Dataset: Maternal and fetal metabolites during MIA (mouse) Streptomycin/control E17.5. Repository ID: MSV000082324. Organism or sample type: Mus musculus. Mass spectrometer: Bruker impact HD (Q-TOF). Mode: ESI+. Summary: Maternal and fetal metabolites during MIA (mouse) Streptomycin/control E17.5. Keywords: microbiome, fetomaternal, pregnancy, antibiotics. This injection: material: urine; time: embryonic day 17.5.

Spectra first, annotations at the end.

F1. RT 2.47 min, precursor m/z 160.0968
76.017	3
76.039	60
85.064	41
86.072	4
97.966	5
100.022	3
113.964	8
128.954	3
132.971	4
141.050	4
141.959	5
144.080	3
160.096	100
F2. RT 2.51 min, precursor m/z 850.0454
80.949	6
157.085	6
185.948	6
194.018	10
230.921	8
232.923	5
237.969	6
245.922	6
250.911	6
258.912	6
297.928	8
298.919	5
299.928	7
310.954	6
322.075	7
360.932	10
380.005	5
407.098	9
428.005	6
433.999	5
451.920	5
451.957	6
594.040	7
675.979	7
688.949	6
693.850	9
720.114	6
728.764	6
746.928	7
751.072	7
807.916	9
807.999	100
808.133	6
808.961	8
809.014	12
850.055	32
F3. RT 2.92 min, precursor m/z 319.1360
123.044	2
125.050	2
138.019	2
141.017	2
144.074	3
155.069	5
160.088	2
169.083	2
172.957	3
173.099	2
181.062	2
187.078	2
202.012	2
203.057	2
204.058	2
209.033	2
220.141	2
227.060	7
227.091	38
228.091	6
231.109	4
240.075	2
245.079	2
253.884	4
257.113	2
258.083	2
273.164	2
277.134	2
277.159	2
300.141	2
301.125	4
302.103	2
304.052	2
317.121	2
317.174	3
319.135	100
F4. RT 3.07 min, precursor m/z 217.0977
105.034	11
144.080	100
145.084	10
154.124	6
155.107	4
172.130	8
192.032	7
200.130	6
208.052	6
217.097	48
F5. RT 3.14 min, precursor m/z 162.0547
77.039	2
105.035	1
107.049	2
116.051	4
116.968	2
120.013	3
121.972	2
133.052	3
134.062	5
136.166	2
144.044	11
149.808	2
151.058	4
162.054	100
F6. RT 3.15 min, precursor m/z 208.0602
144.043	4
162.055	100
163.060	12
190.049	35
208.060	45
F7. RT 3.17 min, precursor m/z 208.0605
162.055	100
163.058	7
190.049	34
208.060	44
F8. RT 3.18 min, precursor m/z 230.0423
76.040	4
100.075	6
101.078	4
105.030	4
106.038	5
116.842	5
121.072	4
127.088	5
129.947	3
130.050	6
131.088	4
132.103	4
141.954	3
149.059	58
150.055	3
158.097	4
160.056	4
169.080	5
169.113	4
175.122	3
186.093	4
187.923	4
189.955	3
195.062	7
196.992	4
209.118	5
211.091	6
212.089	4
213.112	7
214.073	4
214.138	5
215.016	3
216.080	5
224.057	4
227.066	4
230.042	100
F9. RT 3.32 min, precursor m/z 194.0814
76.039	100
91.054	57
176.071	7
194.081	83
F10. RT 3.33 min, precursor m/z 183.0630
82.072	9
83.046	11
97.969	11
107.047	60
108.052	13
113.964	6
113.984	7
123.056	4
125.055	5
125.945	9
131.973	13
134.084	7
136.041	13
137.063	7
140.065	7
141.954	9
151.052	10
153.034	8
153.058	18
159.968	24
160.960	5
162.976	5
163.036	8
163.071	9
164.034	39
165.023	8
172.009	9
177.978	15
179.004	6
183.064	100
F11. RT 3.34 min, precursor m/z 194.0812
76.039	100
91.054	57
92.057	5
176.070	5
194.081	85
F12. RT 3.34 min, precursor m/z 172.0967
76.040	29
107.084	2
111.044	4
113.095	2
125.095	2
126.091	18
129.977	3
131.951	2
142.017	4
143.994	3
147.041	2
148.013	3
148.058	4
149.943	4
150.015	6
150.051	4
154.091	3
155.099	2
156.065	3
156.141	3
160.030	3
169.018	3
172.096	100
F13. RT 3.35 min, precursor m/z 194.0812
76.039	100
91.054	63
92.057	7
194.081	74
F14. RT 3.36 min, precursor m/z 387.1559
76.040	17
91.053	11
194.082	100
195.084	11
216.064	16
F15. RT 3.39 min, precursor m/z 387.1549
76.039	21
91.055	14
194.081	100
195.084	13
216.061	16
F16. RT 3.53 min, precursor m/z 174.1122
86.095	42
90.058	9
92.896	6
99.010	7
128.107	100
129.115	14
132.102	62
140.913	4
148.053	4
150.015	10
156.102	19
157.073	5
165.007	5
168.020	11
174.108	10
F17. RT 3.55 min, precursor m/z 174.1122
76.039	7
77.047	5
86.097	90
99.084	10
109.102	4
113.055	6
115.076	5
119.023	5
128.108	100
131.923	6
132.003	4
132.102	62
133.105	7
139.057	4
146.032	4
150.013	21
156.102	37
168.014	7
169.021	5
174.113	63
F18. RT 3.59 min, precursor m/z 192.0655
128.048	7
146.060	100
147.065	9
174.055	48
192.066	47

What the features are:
F1 (160.0968): C7H14NO3+; most likely C7H13NO3 as [M+H]+. No structure assigned. Class: Carboxylic acids and derivatives.
Peak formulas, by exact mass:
  160.096: precursor
  85.064: C5H9O+
  76.039: C2H6NO2+
Structure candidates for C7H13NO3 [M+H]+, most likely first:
  Gly-C5:0, CCCCC(=O)NCC(=O)O: 0.07
  Isovalerylglycine, CC(C)CC(=O)NCC(=O)O: 0.07
  none of these: 0.86
F2 (850.0454): No confident match or formula.
F3 (319.1360): No annotation.
F4 (217.0977): C12H13N2O2+; most likely C12H12N2O2 as [M+H]+. No structure assigned.
Peak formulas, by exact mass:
  217.097: precursor
  144.080: C10H10N+
  105.034: C7H5O+
F5 (162.0547): The ion is C9H8NO2+. Possibly formed in the source.
Peak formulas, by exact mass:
  162.054: precursor
  144.044: C9H6NO+
  116.051: C8H6N+
  107.049: C7H7O+
  77.039: C6H5+
F6 (208.0602): C10H10NO4+; most likely C10H9NO4 as [M+H]+. No structure assigned.
Peak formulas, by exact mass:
  208.060: precursor
  190.049: C10H8NO3+
  162.055: C9H8NO2+
Structure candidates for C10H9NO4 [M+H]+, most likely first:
  2-(6-hydroxy-2-oxo-1,3-dihydroindol-3-yl)acetic acid, O=C(O)CC1C(=O)Nc2cc(O)ccc21: 0.08
  2-(7-hydroxy-2-oxo-1,3-dihydroindol-3-yl)acetic acid, O=C(O)CC1C(=O)Nc2c(O)cccc21: 0.07
  2-(5-hydroxy-2-oxo-1,3-dihydroindol-3-yl)acetic acid, O=C(O)CC1C(=O)Nc2ccc(O)cc21 (in silico): 0.05
  none of these: 0.80
F7 (208.0605): The ion is C10H10NO4+.
Peak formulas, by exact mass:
  208.060: precursor
  190.049: C10H8NO3+
  162.055: C9H8NO2+
F8 (230.0423): The ion is C10H9NNaO4+. Another ion of the same compound would help confirm this.
Peak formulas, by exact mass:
  230.042: precursor
  150.055: C8H8NO2+
  149.059: C9H9O2+
  76.040: C2H6NO2+
F9 (194.0814): Phenylacetylglycine, C10H11NO3, [M+H]+, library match (level 2). SMILES O=C(O)CNC(=O)Cc1ccccc1 No standard was run, so an isomer is possible.
Peak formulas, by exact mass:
  194.081: precursor
  176.071: C10H10NO2+
  91.054: C7H7+ benzyl/tropylium
  76.039: C2H6NO2+
F10 (183.0630): No confident match or formula.
F11 (194.0812): [M+H]+, C10H11NO3, O=C(O)CNC(=O)Cc1ccccc1, Phenylacetylglycine [level 2]. (Organic acids and derivatives / Carboxylic acids and derivatives).
Peak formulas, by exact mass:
  194.081: precursor
  176.070: C10H10NO2+
  91.054: C7H7+ benzyl/tropylium
  76.039: C2H6NO2+
F12 (172.0967): C8H14NO3+; most likely C8H13NO3 as [M+H]+. No structure assigned.
Peak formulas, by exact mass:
  172.096: precursor
  156.065: C7H10NO3+
  126.091: C7H12NO+
  113.095: C7H13O+
  111.044: C6H7O2+
  76.040: C2H6NO2+
Structure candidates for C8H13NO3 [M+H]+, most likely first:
  Levetiracetam acid, CCC(C(=O)O)N1CCCC1=O: 0.27
  2-[(2-cyclobutylacetyl)amino]acetic acid, O=C(O)CNC(=O)CC1CCC1: 0.05
  none of these: 0.68
F13 (194.0812): [M+H]+ of Phenylacetylglycine (C10H11NO3); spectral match. O=C(O)CNC(=O)Cc1ccccc1. Compound class: Carboxylic acids and derivatives.
Peak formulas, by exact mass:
  194.081: precursor
  91.054: C7H7+ benzyl/tropylium
  76.039: C2H6NO2+
F14 (387.1559): The ion is C20H23N2O6+.
Peak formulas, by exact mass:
  216.064: C12H10NO3+
  194.082: C10H12NO3+
  91.053: C7H7+
  76.040: C2H6NO2+
F15 (387.1549): The ion is C20H23N2O6+.
Peak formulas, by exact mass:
  194.081: C10H12NO3+
  91.055: C7H7+
  76.039: C2H6NO2+
F16 (174.1122): Level 3: C8H15NO3 | [M+H]+ | N-acetyl-l-leucine or isomer | C(CC(C)C)(N=C(C)O)C(=O)O. Compound class: Carboxylic acids and derivatives.
Peak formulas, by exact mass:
  156.102: C8H14NO2+
  132.102: C6H14NO2+
  128.107: C7H14NO+
  86.095: C5H12N+
F17 (174.1122): [M+H]+ of C8H15NO3. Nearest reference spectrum N-acetyl-l-leucine, CC(O)=NC(CC(C)C)C(=O)O; the fit is partial, so an isomer is as likely. Compound class: Carboxylic acids and derivatives.
Peak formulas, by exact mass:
  174.113: precursor
  156.102: C8H14NO2+
  132.102: C6H14NO2+
  128.108: C7H14NO+
  86.097: C5H12N+
F18 (192.0655): The ion is C10H10NO3+. Class: Indoles and derivatives.
Peak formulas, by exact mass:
  192.066: precursor
  174.055: C10H8NO2+
  146.060: C9H8NO+
